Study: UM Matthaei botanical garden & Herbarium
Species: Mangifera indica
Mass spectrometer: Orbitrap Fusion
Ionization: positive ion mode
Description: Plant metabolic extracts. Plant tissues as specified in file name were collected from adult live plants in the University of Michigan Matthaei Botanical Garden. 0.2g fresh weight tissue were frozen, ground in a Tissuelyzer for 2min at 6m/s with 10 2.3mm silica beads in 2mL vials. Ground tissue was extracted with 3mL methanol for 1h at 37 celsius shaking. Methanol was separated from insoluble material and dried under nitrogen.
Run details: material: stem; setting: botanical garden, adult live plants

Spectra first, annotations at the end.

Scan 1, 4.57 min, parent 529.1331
> 50 %: [121.0284 [C7H5O2+] 271.0594 [C15H11O5+]]
≤ 15 %: [177.0177 [C9H5O4+] 195.0285 [C9H7O5+] 219.0289 247.0595 [C13H11O5+] 261.0385 [C13H9O6+] 283.0810 [C13H15O7+] 289.0713 [C15H13O6+] 313.0698 [C17H13O6+]]
Scan 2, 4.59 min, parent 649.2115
> 50 %: [161.0957 [C11H13O+] 165.0905 [C10H13O2+] 207.1008 [C12H15O3+] 287.0542 [C15H11O6+]]
15–50 %: [137.0232 [C7H5O3+] 153.0179 [C7H5O4+] 195.0283 [C9H7O5+] 329.0648 [C17H13O7+]]
≤ 15 %: [189.0905 [C12H13O2+] 305.0649 [C15H13O7+]]
Scan 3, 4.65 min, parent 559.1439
> 50 %: [121.0283 [C7H5O2+] 209.0441 [C10H9O5+] 301.0702 [C16H13O6+]]
15–50 %: [137.0230 [C7H5O3+] 283.0817 [C13H15O7+]]
≤ 15 %: [127.0389 191.0336 [C10H7O4+] 285.0748 [C16H13O5+] 290.9030 319.0808]
Scan 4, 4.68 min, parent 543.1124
> 50 %: [121.0283 [C7H5O2+] 285.0389 [C15H9O6+] 543.1123 [C26H23O13+ precursor]]
15–50 %: [303.0491 [C15H11O7+] 327.0498 [C17H11O7+] 405.0811 [C19H17O10+] 423.0691]
≤ 15 %: [273.0387 [C14H9O6+] 369.0596 [C19H13O8+] 387.0697 [C19H15O9+]]
Scan 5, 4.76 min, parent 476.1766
> 50 %: [103.0392 [C4H7O3+] 127.0389 [C6H7O3+] 145.0493 [C6H9O4+]]
15–50 %: [85.0288 [C4H5O2+] 97.0286 [C5H5O2+] 163.0598 [C6H11O5+]]
≤ 15 %: [99.0443 109.0285 [C6H5O2+] 165.0907 271.0805 [C12H15O7+]]
Scan 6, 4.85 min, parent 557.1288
> 50 %: [121.0284 [C7H5O2+] 317.0650 [C16H13O7+]]
15–50 %: [299.0547 [C16H11O6+]]
≤ 15 %: [275.0550 283.0811 [C13H15O7+] 287.0547 [C15H11O6+] 317.0278 341.0651 [C18H13O7+] 383.0755 437.0861 [C23H17O9+]]
Scan 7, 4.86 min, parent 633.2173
> 50 %: [161.0958 [C11H13O+] 207.1012 [C12H15O3+] 271.0595 [C15H11O5+]]
15–50 %: [121.0285 [C7H5O2+] 165.0908 [C10H13O2+] 195.0285 [C9H7O5+] 289.0701 [C15H13O6+] 313.0702 [C17H13O6+]]
≤ 15 %: [151.0751 [C9H11O2+] 189.0909 [C12H13O2+]]
Scan 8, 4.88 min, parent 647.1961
> 50 %: [161.0959 [C11H13O+] 285.0390 [C15H9O6+]]
15–50 %: [165.0908 [C10H13O2+] 189.0906 [C12H13O2+] 207.1013 [C12H15O3+] 273.0389 [C14H9O6+] 303.0496 [C15H11O7+] 327.0497 [C17H11O7+] 369.0602 [C19H13O8+]]
≤ 15 %: [179.1064 [C11H15O2+]]
Scan 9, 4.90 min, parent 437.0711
> 50 %: [153.0180 [C7H5O4+]]
15–50 %: [207.0284 [C10H7O5+]]
≤ 15 %: [97.0287 [C5H5O2+] 205.0491 [C11H9O4+] 221.0444 [C11H9O5+] 249.0399 [C12H9O6+] 267.0496 [C12H11O7+] 287.0546 [C15H11O6+] 317.0649 [C16H13O7+] 341.0643]
Scan 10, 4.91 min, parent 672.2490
> 50 %: [97.0286 [C5H5O2+]]
15–50 %: [217.0490 [C12H9O4+] 235.0594 [C12H11O5+]]
≤ 15 %: [121.0284 [C7H5O2+] 151.0388 193.0493 211.0593 229.0704 253.0702 [C12H13O6+] 367.1027 [C17H19O9+]]
Scan 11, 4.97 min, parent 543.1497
> 50 %: [121.0284 [C7H5O2+] 209.0441 [C10H9O5+] 285.0751 [C16H13O5+]]
≤ 15 %: [191.0334 [C10H7O4+] 233.0436 [C12H9O5+] 261.0757 [C14H13O5+] 275.0549 [C14H11O6+] 283.0805 [C13H15O7+] 303.0857 [C16H15O6+] 327.0851]
Scan 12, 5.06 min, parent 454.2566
> 50 %: [104.1071 [C5H14NO+] 184.0729 [C5H15NO4P+] 454.2560 [C20H41NO8P+ precursor]]
15–50 %: [436.2439]
≤ 15 %: [86.0969 [C5H12N+] 129.1227 257.1917 312.1257 328.0764 367.8872]
Scan 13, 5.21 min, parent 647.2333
> 50 %: [161.0957 [C11H13O+] 165.0908 [C10H13O2+] 209.0441 [C10H9O5+] 285.0751 [C16H13O5+]]
15–50 %: [121.0284 [C7H5O2+] 137.0959 [C9H13O+] 189.0908 [C12H13O2+] 207.1012 [C12H15O3+] 387.1642 [C18H27O9+]]
≤ 15 %: [327.0852 [C18H15O6+]]
Scan 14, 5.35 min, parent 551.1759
> 50 %: [257.0803 [C15H13O4+]]
15–50 %: [323.0918 [C19H15O5+] 353.1019 [C20H17O6+]]
≤ 15 %: [195.0291 [C9H7O5+] 249.0380 269.0799 [C16H13O4+] 281.0789 299.0898 335.0911 371.1112 [C20H19O7+]]
Scan 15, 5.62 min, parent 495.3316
> 50 %: [459.3097 [C28H43O5+ (loss of 2 H2O)]]
15–50 %: [477.3199 [C28H45O6+ (loss of H2O)] 495.3329 [C28H47O7+ precursor]]
≤ 15 %: [223.0964 [C12H15O4+] 237.1118 [C13H17O4+] 249.1114 [C14H17O4+] 307.1912 [C18H27O4+] 319.1898 [C19H27O4+] 337.6600 441.2993 [C28H41O4+ (loss of 3 H2O)]]
Scan 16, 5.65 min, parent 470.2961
> 50 %: [215.1274 [C11H19O4+]]
≤ 15 %: [89.0601 [C4H9O2+] 133.0860 207.9696 259.1534 303.1799 337.6622 337.6979 347.2054 435.2581 [C21H39O9+ (loss of H2O + NH3)]]
Scan 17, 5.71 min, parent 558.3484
> 50 %: [215.1274 [C11H19O4+]]
15–50 %: [259.1535 [C13H23O5+] 303.1796 [C15H27O6+]]
≤ 15 %: [89.0600 [C4H9O2+] 133.0856 [C6H13O3+] 347.2062 391.2330 435.2578 479.2839 523.3096 [C25H47O11+ (loss of H2O + NH3)]]
Scan 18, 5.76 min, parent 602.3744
> 50 %: [215.1274 [C11H19O4+]]
15–50 %: [89.0600 [C4H9O2+] 133.0858 [C6H13O3+] 259.1531 [C13H23O5+] 303.1798 [C15H27O6+]]
≤ 15 %: [177.1121 285.1718 347.2059 435.2618 567.3385 [C27H51O12+ (loss of H2O + NH3)]]
Scan 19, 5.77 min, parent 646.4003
> 50 %: [215.1274 [C11H19O4+]]
15–50 %: [89.0601 [C4H9O2+] 133.0857 [C6H13O3+] 259.1535 [C13H23O5+] 303.1792 [C15H27O6+]]
≤ 15 %: [177.1118 [C8H17O4+] 337.6580 337.6949 347.2048 611.3634]
Scan 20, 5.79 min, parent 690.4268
> 50 %: [215.1274 [C11H19O4+]]
15–50 %: [89.0601 [C4H9O2+] 133.0857 [C6H13O3+] 259.1534 [C13H23O5+] 303.1801 [C15H27O6+]]
≤ 15 %: [177.1127 [C8H17O4+] 337.6805 347.2051 391.2314 655.3914]
Scan 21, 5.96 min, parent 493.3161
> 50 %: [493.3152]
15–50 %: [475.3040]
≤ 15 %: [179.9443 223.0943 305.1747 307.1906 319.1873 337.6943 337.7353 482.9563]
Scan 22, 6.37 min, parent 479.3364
> 50 %: [443.3143 [C28H43O4+ (loss of 2 H2O)]]
15–50 %: [461.3256 [C28H45O5+ (loss of H2O)]]
≤ 15 %: [223.0965 237.1117 [C13H17O4+] 249.1121 [C14H17O4+] 307.1897 [C18H27O4+] 337.7533 337.7911 337.9323 479.3359 [C28H47O6+ precursor]]
Scan 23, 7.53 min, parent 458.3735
> 50 %: [458.3731 [C28H48N3O2+ precursor]]
15–50 %: [70.0657 [C4H8N+] 112.0870 [C5H10N3+]]
≤ 15 %: [60.0561 89.0602 133.0856 175.0762 177.0908 315.1801 441.3467 [C28H45N2O2+ (loss of NH3)]]
Scan 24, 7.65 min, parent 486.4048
> 50 %: [486.4048 [C30H52N3O2+ precursor]]
15–50 %: [70.0657 [C4H8N+] 112.0870 [C5H10N3+]]
≤ 15 %: [60.0561 76.9590 77.9076 130.1573 159.1066 314.2757 469.3806]

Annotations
1 (529.1331): [M+H]+ of 3-[2-O-(4-Hydroxybenzoyl)-beta-D-glucopyranosyl]-2,4,4',6-tetrahydroxybenzophenone (C26H24O12); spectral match. O=C(OC1C(c2c(O)cc(O)c(C(=O)c3ccc(O)cc3)c2O)OC(CO)C(O)C1O)c1ccc(O)cc1. Class: Organic oxygen compounds > Organooxygen compounds.
2 (649.2115): Formula C31H36O15 ([M+H]+), rings plus double bonds: 14. No structure assigned.
3 (559.1439): Best ion formula, uncertain: C27H27O13+.
4 (543.1124): Likely formula C26H22O13 ([M+H]+, ion C26H23O13+). Class: Benzopyrans.
Ranked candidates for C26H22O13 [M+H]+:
- 0.44 muraxanthone, O=C(OC1C(c2c(O)cc3oc4cc(O)c(O)cc4c(=O)c3c2O)OC(CO)C(O)C1O)c1ccc(O)cc1
- 0.56 other
5 (476.1766): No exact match. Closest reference: a known compound, COC(=O)c1ccccc1OC1OC(CO)C(O)C(O)C1OC1OC(C)C(O)C(O)C1O ([M+NH4]+ 478.1919), shifted by -2.0157 (-H2). Formula C20H26O12, [M+NH4]+. The link is tentative.
6 (557.1288): Likely formula C27H24O13 ([M+H]+, ion C27H25O13+). Class: Benzopyrans.
Ranked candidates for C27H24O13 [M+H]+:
- 0.17 COc1cc2c(=O)c3c(O)c(C4OC(CO)C(O)C(O)C4OC(=O)c4ccc(O)cc4)c(O)cc3oc2cc1O (in silico)
- 0.83 other
7 (633.2173): Composition C31H37O14+; not identified further. Class: Organooxygen compounds.
8 (647.1961): Likely formula C31H34O15 ([M+H]+, ion C31H35O15+).
9 (437.0711): Best ion formula, uncertain: C19H17O12+.
10 (672.2490): Likely formula C30H38O16 ([M+NH4]+, ion C30H42NO16+). Class: Organooxygen compounds.
11 (543.1497): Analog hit: 3-[2-O-(4-Hydroxybenzoyl)-beta-D-glucopyranosyl]-2,4,4',6-tetrahydroxybenzophenone | O=C(OC1C(c2c(O)cc(O)c(C(=O)c3ccc(O)cc3)c2O)OC(CO)C(O)C1O)c1ccc(O)cc1 | [M+H]+ | delta +14.0157 | +CH2. Ion C27H27O12+, neutral C27H26O12. Suggests one more CH2 (methylated form or homolog). The formula is firmer than the structure.
12 (454.2566): Likely formula C20H40NO8P ([M+H]+, ion C20H41NO8P+). Class: Glycerophospholipids.
13 (647.2333): Likely formula C32H38O14 ([M+H]+, ion C32H39O14+).
14 (551.1759): Likely formula C26H30O13 ([M+H]+, ion C26H31O13+). Class: Flavonoids.
Ranked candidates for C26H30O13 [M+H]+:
- 0.13 O=C1CC(c2ccccc2)Oc2cc(OC3OC(COC4OCC(O)C(O)C4O)C(O)C(O)C3O)cc(O)c21 (in silico)
- 0.06 O=C1CC(c2ccccc2)Oc2cc(OC3OC(CO)C(O)C(O)C3OC3OCC(O)C(O)C3O)cc(O)c21
- 0.81 other
15 (495.3316): Composition C28H47O7+; not identified further.
16 (470.2961): Likely formula C21H40O10 ([M+NH4]+, ion C21H44NO10+).
Ranked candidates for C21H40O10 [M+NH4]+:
- 0.21 O=C(O)CCCCCCCC(=O)OCCOCCOCCOCCOCCOCCO (in silico)
- 0.79 other
17 (558.3484): Likely formula C25H48O12 ([M+NH4]+, ion C25H52NO12+).
Ranked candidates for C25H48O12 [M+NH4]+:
- 0.13 O=C(O)CCCCCCCC(=O)OCCOCCOCCOCCOCCOCCOCCOCCO (in silico)
- 0.09 O=C(CCCCCCCC(=O)OCCOCCOCCOCCO)OCCOCCOCCOCCO (in silico)
- 0.78 other
18 (602.3744): Likely formula C27H52O13 ([M+NH4]+, ion C27H56NO13+).
Ranked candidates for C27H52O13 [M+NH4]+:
- 0.15 O=C(O)CCCCCCCC(=O)OCCOCCOCCOCCOCCOCCOCCOCCOCCO (in silico)
- 0.07 O=C(CCCCCCCC(=O)OCCOCCOCCOCCOCCO)OCCOCCOCCOCCO (in silico)
- 0.78 other
19 (646.4003): Likely formula C29H56O14 ([M+NH4]+, ion C29H60NO14+).
Ranked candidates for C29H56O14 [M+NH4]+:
- 0.16 O=C(O)CCCCCCCC(=O)OCCOCCOCCOCCOCCOCCOCCOCCOCCOCCO (in silico)
- 0.84 other
20 (690.4268): Likely formula C31H60O15 ([M+NH4]+, ion C31H64NO15+).
Ranked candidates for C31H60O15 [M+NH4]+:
- 0.20 O=C(O)CCCCCCCC(=O)OCCOCCOCCOCCOCCOCCOCCOCCOCCOCCOCCO (in silico)
- 0.80 other
21 (493.3161): No confident match or formula.
22 (479.3364): Composition C28H47O6+; not identified further.
23 (458.3735): Ion C28H48N3O2+; neutral C28H47N3O2, RDBE 7; structure open.
24 (486.4048): Best formula C30H51N3O2 as [M+H]+; not identified further.
